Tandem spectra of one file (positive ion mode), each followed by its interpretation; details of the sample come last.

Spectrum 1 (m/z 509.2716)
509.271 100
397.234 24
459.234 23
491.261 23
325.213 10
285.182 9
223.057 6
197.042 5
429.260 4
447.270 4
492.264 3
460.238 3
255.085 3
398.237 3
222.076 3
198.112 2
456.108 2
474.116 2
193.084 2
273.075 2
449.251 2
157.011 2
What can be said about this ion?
C25H42NaO9+; most likely C25H42O9 as [M+Na]+. No structure assigned. (p = 0.98). Retention 4.9 min.
Fragment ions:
157.011 C4H6NaO5+
193.084 C9H14NaO3+
197.042 C7H10NaO5+
223.057 C9H12NaO5+
273.075 C15H13O5+
285.182 C17H26NaO2+
325.213 C20H30NaO2+
429.260 C24H38NaO5+
447.270 C24H40NaO6+
449.251 C23H38NaO7+
491.261 C25H40NaO8+
509.271 C25H42NaO9+ precursor

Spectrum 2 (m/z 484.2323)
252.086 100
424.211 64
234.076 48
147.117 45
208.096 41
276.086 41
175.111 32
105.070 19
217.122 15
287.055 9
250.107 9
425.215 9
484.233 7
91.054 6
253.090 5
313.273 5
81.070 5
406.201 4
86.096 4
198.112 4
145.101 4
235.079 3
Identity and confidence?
The ion is C27H34NO7+. (p = 0.94). Retention 6.8 min.
Fragment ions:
81.070 C6H9+
91.054 C7H7+
105.070 C8H9+
147.117 C11H15+
175.111 C12H15O+
208.096 C11H14NO3+
217.122 C14H17O2+
234.076 C12H12NO4+
250.107 C13H16NO4+
252.086 C12H14NO5+
276.086 C14H14NO5+
287.055 C15H11O6+
406.201 C25H28NO4+
424.211 C25H30NO5+
484.233 C27H34NO7+ precursor

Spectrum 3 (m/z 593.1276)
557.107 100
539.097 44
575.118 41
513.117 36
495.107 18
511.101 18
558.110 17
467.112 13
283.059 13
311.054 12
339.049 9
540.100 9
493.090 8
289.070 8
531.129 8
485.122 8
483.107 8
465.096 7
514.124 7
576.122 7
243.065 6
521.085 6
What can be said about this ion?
The ion is C30H25O13+. (p = 0.96). Retention 5.1 min.
Fragment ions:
243.065 C14H11O4+
283.059 C16H11O5+
289.070 C15H13O6+
311.054 C17H11O6+
339.049 C18H11O7+
465.096 C28H17O7+
467.112 C28H19O7+
483.107 C28H19O8+
485.122 C28H21O8+
493.090 C29H17O8+
495.107 C29H19O8+
511.101 C29H19O9+
513.117 C29H21O9+
521.085 C30H17O9+
531.129 C29H23O10+
539.097 C30H19O10+
557.107 C30H21O11+
575.118 C30H23O12+

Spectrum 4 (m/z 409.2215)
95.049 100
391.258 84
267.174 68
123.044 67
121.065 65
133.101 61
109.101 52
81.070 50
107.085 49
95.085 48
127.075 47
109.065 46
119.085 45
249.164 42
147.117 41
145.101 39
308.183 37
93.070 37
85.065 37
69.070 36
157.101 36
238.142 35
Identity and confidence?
C22H33O7+; most likely C22H32O7 as [M+H]+. No structure assigned. (p = 0.95). Retention 4.9 min.
Possible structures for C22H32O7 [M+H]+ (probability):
CC(=O)OC1C(O)C2C(C)C3=CC(=O)OC3(O)CC2C2(C)CCCC(C)(CO)C12 0.22
none of these 0.78
Fragment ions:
69.070 C5H9+
81.070 C6H9+
85.065 C5H9O+
93.070 C7H9+
95.049 C6H7O+
95.085 C7H11+
107.085 C8H11+
109.065 C7H9O+
109.101 C8H13+
119.085 C9H11+
121.065 C8H9O+
123.044 C7H7O2+
127.075 C7H11O2+
133.101 C10H13+
145.101 C11H13+
147.117 C11H15+
157.101 C12H13+
249.164 C19H21+
267.174 C19H23O+

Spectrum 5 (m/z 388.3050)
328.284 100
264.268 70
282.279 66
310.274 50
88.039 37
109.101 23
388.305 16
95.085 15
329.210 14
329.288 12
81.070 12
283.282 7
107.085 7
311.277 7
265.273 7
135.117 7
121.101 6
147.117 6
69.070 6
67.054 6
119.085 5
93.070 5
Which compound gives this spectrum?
C21H42NO5+; most likely C21H41NO5 as [M+H]+. No structure assigned. (p = 0.80). Retention 5.7 min.
Fragment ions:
67.054 C5H7+
69.070 C5H9+
81.070 C6H9+
88.039 C3H6NO2+
93.070 C7H9+
95.085 C7H11+
107.085 C8H11+
109.101 C8H13+
119.085 C9H11+
121.101 C9H13+
135.117 C10H15+
147.117 C11H15+
264.268 C18H34N+
282.279 C18H36NO+
310.274 C19H36NO2+
328.284 C19H38NO3+
388.305 C21H42NO5+ precursor

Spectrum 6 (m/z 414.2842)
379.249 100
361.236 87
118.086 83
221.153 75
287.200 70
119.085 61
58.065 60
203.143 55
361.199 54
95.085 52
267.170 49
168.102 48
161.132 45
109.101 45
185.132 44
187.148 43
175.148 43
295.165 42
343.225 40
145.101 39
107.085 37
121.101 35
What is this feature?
The ion is C22H40NO6+. (p = 1.00). Retention 5.1 min.
Fragment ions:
95.085 C7H11+
107.085 C8H11+
109.101 C8H13+
119.085 C9H11+
121.101 C9H13+
145.101 C11H13+
161.132 C12H17+
168.102 C9H14NO2+
175.148 C13H19+
185.132 C14H17+
187.148 C14H19+
203.143 C14H19O+
221.153 C14H21O2+
287.200 C19H27O2+
343.225 C22H31O3+
361.236 C22H33O4+
379.249 C22H35O5+

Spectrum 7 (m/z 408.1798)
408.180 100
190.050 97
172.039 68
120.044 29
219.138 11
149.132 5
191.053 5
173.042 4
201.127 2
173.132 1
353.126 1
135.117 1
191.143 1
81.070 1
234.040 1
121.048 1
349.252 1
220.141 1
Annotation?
Best ion formula, uncertain: C24H26NO5+. (p = 0.76). Retention 6.3 min.
Fragment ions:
120.044 C7H6NO+
149.132 C11H17+
172.039 C10H6NO2+
190.050 C10H8NO3+
219.138 C14H19O2+
408.180 C24H26NO5+ precursor

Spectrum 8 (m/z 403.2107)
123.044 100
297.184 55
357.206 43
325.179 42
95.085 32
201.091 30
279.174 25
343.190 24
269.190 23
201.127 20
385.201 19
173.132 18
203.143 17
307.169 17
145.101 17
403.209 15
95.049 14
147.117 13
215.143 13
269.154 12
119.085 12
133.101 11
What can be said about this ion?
The ion is C23H31O6+. (p = 1.00). Retention 5.7 min.
Fragment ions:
95.049 C6H7O+
95.085 C7H11+
119.085 C9H11+
123.044 C7H7O2+
133.101 C10H13+
145.101 C11H13+
147.117 C11H15+
173.132 C13H17+
201.091 C13H13O2+
201.127 C14H17O+
203.143 C14H19O+
215.143 C15H19O+
269.154 C18H21O2+
269.190 C19H25O+
279.174 C20H23O+
297.184 C20H25O2+
307.169 C21H23O2+
325.179 C21H25O3+
343.190 C21H27O4+
357.206 C22H29O4+
385.201 C23H29O5+
403.209 C23H31O6+ precursor

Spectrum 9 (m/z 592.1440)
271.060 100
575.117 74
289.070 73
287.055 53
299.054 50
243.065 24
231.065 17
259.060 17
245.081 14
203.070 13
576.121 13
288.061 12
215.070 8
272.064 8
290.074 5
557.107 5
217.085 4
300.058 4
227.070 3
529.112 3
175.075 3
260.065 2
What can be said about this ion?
C30H26NO12+; most likely C30H22O12 as [M+NH4]+. No structure assigned. (p = 0.98). Retention 6.5 min.
Fragment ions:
203.070 C12H11O3+
215.070 C13H11O3+
217.085 C13H13O3+
231.065 C13H11O4+
243.065 C14H11O4+
245.081 C14H13O4+
259.060 C14H11O5+
271.060 C15H11O5+
287.055 C15H11O6+
289.070 C15H13O6+
299.054 C16H11O6+
557.107 C30H21O11+
575.117 C30H23O12+

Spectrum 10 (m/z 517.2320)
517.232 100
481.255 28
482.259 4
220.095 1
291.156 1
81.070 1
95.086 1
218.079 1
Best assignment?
C27H39ClNaO6+; most likely C27H39ClO6 as [M+Na]+. No structure assigned. (p = 0.97). Retention 6.6 min.
Fragment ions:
481.255 C27H38NaO6+
517.232 C27H39ClNaO6+ precursor

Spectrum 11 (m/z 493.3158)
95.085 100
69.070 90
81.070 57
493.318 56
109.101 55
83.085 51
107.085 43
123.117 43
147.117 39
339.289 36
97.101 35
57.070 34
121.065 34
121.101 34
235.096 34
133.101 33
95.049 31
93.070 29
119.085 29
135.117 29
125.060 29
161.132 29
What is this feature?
The ion is C28H45O7+. (p = 0.97). Retention 6.8 min.
Fragment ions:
57.070 C4H9+
69.070 C5H9+
81.070 C6H9+
83.085 C6H11+
93.070 C7H9+
95.049 C6H7O+
95.085 C7H11+
97.101 C7H13+
107.085 C8H11+
109.101 C8H13+
119.085 C9H11+
121.065 C8H9O+
121.101 C9H13+
123.117 C9H15+
125.060 C7H9O2+
133.101 C10H13+
135.117 C10H15+
147.117 C11H15+
161.132 C12H17+
235.096 C13H15O4+
339.289 C21H39O3+
493.318 C28H45O7+ precursor

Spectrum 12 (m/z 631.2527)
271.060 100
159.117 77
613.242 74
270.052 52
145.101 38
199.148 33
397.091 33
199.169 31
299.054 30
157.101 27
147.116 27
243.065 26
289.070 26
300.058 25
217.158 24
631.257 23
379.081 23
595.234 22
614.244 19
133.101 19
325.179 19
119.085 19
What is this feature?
Formula only (level 4): C36H38O10, [M+H]+. Retention 6.2 min.
Fragment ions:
119.085 C9H11+
133.101 C10H13+
145.101 C11H13+
147.116 C11H15+
157.101 C12H13+
159.117 C12H15+
199.148 C15H19+
199.169 C12H23O2+
217.158 C15H21O+
243.065 C14H11O4+
270.052 C15H10O5+•
271.060 C15H11O5+
289.070 C15H13O6+
299.054 C16H11O6+
325.179 C21H25O3+
379.081 C21H15O7+
397.091 C21H17O8+
595.234 C36H35O8+
613.242 C36H37O9+
631.257 C36H39O10+ precursor

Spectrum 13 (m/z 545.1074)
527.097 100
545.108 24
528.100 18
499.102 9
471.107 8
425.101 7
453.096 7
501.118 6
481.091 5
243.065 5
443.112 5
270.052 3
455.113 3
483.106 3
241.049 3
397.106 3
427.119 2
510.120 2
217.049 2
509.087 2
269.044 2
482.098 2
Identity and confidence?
The ion is C29H21O11+. (p = 1.00). Retention 6.0 min.
Fragment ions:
243.065 C14H11O4+
425.101 C26H17O6+
443.112 C26H19O7+
453.096 C27H17O7+
471.107 C27H19O8+
481.091 C28H17O8+
499.102 C28H19O9+
501.118 C28H21O9+
527.097 C29H19O10+
545.108 C29H21O11+ precursor

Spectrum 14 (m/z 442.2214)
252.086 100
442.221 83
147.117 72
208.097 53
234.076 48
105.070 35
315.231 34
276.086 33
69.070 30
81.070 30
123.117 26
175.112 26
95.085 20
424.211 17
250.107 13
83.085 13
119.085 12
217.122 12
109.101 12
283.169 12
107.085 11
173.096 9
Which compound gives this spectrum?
The ion is C25H32NO6+. (p = 0.99). Retention 5.8 min.
Fragment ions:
69.070 C5H9+
81.070 C6H9+
83.085 C6H11+
95.085 C7H11+
105.070 C8H9+
107.085 C8H11+
109.101 C8H13+
119.085 C9H11+
123.117 C9H15+
147.117 C11H15+
173.096 C12H13O+
175.112 C12H15O+
208.097 C11H14NO3+
217.122 C14H17O2+
234.076 C12H12NO4+
250.107 C13H16NO4+
252.086 C12H14NO5+
276.086 C14H14NO5+
283.169 C19H23O2+
424.211 C25H30NO5+
442.221 C25H32NO6+ precursor

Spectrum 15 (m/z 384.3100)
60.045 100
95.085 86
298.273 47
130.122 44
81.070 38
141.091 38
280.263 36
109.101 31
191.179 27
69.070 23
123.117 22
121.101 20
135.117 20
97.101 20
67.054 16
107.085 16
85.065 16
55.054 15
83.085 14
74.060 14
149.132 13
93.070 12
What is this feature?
The ion is C22H42NO4+. (p = 0.99). Retention 6.8 min.
Fragment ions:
55.054 C4H7+
67.054 C5H7+
69.070 C5H9+
81.070 C6H9+
83.085 C6H11+
85.065 C5H9O+
93.070 C7H9+
95.085 C7H11+
97.101 C7H13+
107.085 C8H11+
109.101 C8H13+
121.101 C9H13+
123.117 C9H15+
135.117 C10H15+
141.091 C8H13O2+
149.132 C11H17+
191.179 C14H23+
280.263 C18H34NO+
298.273 C18H36NO2+

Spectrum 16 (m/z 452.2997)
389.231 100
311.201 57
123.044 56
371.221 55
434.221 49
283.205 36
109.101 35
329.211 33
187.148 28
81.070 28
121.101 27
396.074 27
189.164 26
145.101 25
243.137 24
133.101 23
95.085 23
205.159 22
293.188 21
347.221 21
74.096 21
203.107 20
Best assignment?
The ion is C25H42NO6+. (p = 0.98). Retention 5.0 min.
Fragment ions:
81.070 C6H9+
95.085 C7H11+
109.101 C8H13+
121.101 C9H13+
123.044 C7H7O2+
133.101 C10H13+
145.101 C11H13+
187.148 C14H19+
189.164 C14H21+
203.107 C13H15O2+
205.159 C14H21O+
243.137 C16H19O2+
347.221 C21H31O4+
371.221 C23H31O4+
389.231 C23H33O5+

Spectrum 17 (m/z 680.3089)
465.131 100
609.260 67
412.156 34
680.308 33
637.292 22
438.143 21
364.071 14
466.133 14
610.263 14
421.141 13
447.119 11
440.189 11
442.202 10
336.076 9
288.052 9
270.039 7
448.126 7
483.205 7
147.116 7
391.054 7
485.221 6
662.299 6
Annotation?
No annotation. Retention 6.7 min.

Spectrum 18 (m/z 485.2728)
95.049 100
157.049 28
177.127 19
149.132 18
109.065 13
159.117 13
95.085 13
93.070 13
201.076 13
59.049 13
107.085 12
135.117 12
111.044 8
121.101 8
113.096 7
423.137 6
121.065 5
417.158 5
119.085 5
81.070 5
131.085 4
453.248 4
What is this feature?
The ion is C25H41O9+. (p = 0.94). Retention 5.3 min.
Fragment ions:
59.049 C3H7O+
81.070 C6H9+
93.070 C7H9+
95.049 C6H7O+
95.085 C7H11+
107.085 C8H11+
109.065 C7H9O+
111.044 C6H7O2+
113.096 C7H13O+
119.085 C9H11+
121.065 C8H9O+
121.101 C9H13+
131.085 C10H11+
135.117 C10H15+
149.132 C11H17+
157.049 C7H9O4+
159.117 C12H15+
177.127 C12H17O+
201.076 C9H13O5+
453.248 C24H37O8+

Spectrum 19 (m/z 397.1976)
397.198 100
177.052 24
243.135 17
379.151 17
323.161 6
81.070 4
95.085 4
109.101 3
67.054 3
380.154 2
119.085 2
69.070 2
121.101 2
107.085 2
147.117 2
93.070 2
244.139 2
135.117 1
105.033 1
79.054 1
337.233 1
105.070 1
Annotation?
C22H30NaO5+; most likely C22H30O5 as [M+Na]+. No structure assigned. (p = 0.96). Retention 5.5 min.
Fragment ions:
67.054 C5H7+
69.070 C5H9+
79.054 C6H7+
81.070 C6H9+
93.070 C7H9+
95.085 C7H11+
105.033 C7H5O+
105.070 C8H9+
107.085 C8H11+
109.101 C8H13+
119.085 C9H11+
121.101 C9H13+
135.117 C10H15+
147.117 C11H15+
177.052 C8H10NaO3+
243.135 C14H20NaO2+
323.161 C19H24NaO3+
397.198 C22H30NaO5+ precursor

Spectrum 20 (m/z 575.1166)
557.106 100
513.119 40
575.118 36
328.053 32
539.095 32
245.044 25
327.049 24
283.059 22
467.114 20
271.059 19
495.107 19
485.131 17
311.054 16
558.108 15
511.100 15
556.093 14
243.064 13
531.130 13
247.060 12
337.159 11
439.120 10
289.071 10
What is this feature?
C30H23O12+; most likely C30H22O12 as [M+H]+. No structure assigned. (p = 0.94). Retention 5.3 min.
Fragment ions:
243.064 C14H11O4+
245.044 C13H9O5+
247.060 C13H11O5+
271.059 C15H11O5+
283.059 C16H11O5+
289.071 C15H13O6+
311.054 C17H11O6+
327.049 C17H11O7+
495.107 C29H19O8+
511.100 C29H19O9+
513.119 C29H21O9+
539.095 C30H19O10+
557.106 C30H21O11+
575.118 C30H23O12+ precursor

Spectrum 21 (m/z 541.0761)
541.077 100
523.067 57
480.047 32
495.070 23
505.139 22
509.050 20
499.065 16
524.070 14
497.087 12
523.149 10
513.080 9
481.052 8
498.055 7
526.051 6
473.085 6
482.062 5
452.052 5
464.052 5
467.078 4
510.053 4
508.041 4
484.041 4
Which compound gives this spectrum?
C29H17O11+; most likely C29H16O11 as [M+H]+. No structure assigned. (p = 0.94). Retention 6.1 min.
Fragment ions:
495.070 C28H15O9+
497.087 C28H17O9+
499.065 C27H15O10+
513.080 C28H17O10+
523.067 C29H15O10+
541.077 C29H17O11+ precursor

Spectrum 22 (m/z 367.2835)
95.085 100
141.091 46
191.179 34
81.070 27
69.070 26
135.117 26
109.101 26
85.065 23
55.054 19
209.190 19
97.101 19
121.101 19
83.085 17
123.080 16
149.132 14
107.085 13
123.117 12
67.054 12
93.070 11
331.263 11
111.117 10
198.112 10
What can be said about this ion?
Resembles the [M+H-H2O]+ spectrum of MG 16:1 (m/z 311.2581); the precursor differs by +C3H4O. That gives C22H39O4+. The scaffold is a hypothesis. Retention 6.8 min.
Fragment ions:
55.054 C4H7+
67.054 C5H7+
69.070 C5H9+
81.070 C6H9+
83.085 C6H11+
85.065 C5H9O+
93.070 C7H9+
95.085 C7H11+
97.101 C7H13+
107.085 C8H11+
109.101 C8H13+
111.117 C8H15+
121.101 C9H13+
123.080 C8H11O+
123.117 C9H15+
135.117 C10H15+
141.091 C8H13O2+
149.132 C11H17+

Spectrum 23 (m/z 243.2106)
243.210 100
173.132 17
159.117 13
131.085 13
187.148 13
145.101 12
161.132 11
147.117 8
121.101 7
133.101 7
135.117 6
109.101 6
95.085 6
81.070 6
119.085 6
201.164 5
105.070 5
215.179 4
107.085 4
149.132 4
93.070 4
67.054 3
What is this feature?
The ion is C18H27+. (p = 1.00). Retention 6.3 min.
Possible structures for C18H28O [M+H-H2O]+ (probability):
CCC=CCC=CCC=CC=CC(O)CC=CCC (in silico) 0.04
CCC=CCC=CC=CC(O)CC=CCC=CCC (in silico) 0.03
CCC=CCC=CCC=CCC=CC=CC(O)CC (in silico) 0.03
none of these 0.90
Fragment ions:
67.054 C5H7+
81.070 C6H9+
93.070 C7H9+
95.085 C7H11+
105.070 C8H9+
107.085 C8H11+
109.101 C8H13+
119.085 C9H11+
121.101 C9H13+
131.085 C10H11+
133.101 C10H13+
135.117 C10H15+
145.101 C11H13+
147.117 C11H15+
149.132 C11H17+
159.117 C12H15+
161.132 C12H17+
173.132 C13H17+
187.148 C14H19+
201.164 C15H21+
215.179 C16H23+
243.210 C18H27+ precursor

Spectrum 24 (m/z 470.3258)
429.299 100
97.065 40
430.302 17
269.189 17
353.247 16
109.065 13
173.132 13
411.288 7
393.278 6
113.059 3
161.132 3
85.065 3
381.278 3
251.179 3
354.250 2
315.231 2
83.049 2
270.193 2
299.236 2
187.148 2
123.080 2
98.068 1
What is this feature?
The ion is C29H44NO4+. This ion alone may not settle the call. (p = 0.94). Retention 6.3 min.
Fragment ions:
97.065 C6H9O+
109.065 C7H9O+
173.132 C13H17+
269.189 C19H25O+
353.247 C24H33O2+
393.278 C27H37O2+
411.288 C27H39O3+
429.299 C27H41O4+

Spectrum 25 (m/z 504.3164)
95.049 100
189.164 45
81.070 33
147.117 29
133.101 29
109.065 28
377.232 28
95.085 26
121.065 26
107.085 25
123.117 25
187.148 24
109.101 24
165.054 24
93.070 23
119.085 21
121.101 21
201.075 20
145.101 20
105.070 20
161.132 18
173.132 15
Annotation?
C25H46NO9+; most likely C25H42O9 as [M+NH4]+. No structure assigned. This ion alone may not settle the call. (p = 0.92). Retention 5.2 min.
Fragment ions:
81.070 C6H9+
93.070 C7H9+
95.049 C6H7O+
95.085 C7H11+
105.070 C8H9+
107.085 C8H11+
109.065 C7H9O+
109.101 C8H13+
119.085 C9H11+
121.065 C8H9O+
121.101 C9H13+
123.117 C9H15+
133.101 C10H13+
145.101 C11H13+
147.117 C11H15+
161.132 C12H17+
165.054 C9H9O3+
173.132 C13H17+
187.148 C14H19+
189.164 C14H21+
201.075 C9H13O5+
377.232 C22H33O5+

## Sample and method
Organism or sample type: Alternaria
Acquired on: Q Exactive
Extract: ethyl acetate
Method: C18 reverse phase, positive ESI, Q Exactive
Time: 3 weeks
Material: fungal culture extract
Title: Chemical and Genetic Fungal Diversity
